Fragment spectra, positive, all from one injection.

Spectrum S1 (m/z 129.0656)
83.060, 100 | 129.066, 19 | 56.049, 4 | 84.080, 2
Ion C5H9N2O2+, likely [M+H]+ of C5H8N2O2; structure open. Likely class: Carboxylic acids and derivatives. Retention 9.1 min. Energy setting: 50.
Ranked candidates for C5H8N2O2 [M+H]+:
1,4,5,6-tetrahydropyridazine-6-carboxylic acid, O=C(O)C1CCC=NN1 (0.15)
2-Amino-4-cyanobutanoic acid, N#CCCC(N)C(=O)O (0.06)
3-methyl-4,5-dihydro-1H-pyrazole-5-carboxylic acid, CC1=NNC(C(=O)O)C1 (0.04)
1,4,5,6-tetrahydropyrimidine-6-carboxylic acid, O=C(O)C1CCN=CN1 (0.04)
something else (0.71)
Fragment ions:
129.066 C5H9N2O2+ precursor
83.060 C4H7N2+ loss of CH2O2
56.049 C3H6N+ loss of C2H3NO2

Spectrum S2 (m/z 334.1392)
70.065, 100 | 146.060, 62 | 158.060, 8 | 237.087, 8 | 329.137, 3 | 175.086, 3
Ion C16H20N3O5+, likely [M+H]+ of C16H19N3O5; structure open. Retention 9.0 min. Energy setting: 50.
Ranked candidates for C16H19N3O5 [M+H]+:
O=C(O)C(CC1(O)C(=O)Nc2ccccc21)NC(=O)C1CCCN1 (in silico) (0.16)
something else (0.84)
Fragment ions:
237.087 C11H13N2O4+ loss of C5H7NO
158.060 C10H8NO+
146.060 C9H8NO+
70.065 C4H8N+

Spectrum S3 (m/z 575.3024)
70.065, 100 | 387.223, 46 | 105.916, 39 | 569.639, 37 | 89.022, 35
No confident match or formula. Retention 9.1 min. Energy setting: 50.

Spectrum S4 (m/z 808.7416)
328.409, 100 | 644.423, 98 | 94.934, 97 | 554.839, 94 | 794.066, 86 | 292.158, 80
Not annotated. Retention 9.1 min. Energy setting: 50.

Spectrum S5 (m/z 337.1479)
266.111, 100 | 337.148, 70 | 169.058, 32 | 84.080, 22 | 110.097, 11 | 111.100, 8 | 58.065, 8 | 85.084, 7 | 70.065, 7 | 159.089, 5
Ion C13H22N4NaO5+, likely [M+Na]+ of C13H22N4O5; structure open. Likely class: Polypeptides. Retention 9.1 min. Energy setting: 50.
Ranked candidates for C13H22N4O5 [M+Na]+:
CC(NC(=O)C1CCCN1C(=O)C(C)NC(=O)CN)C(=O)O (0.22)
CC(N)C(=O)NCC(=O)N1CCCC1C(=O)NC(C)C(=O)O (in silico) (0.04)
something else (0.74)
Fragment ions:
337.148 C13H22N4NaO5+ precursor
266.111 C10H17N3NaO4+ loss of C3H5NO
169.058 C5H10N2NaO3+
159.089 C8H12N2Na+
110.097 C7H12N+
84.080 C5H10N+
70.065 C4H8N+
58.065 C3H8N+

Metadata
Organism or sample type: Escherichia coli
Instrument: Thermo Orbitrap Exploris 240
Strain: clinical isolate
Dose: 4x MIC
Time: 0 h
Material: culture supernatant
Data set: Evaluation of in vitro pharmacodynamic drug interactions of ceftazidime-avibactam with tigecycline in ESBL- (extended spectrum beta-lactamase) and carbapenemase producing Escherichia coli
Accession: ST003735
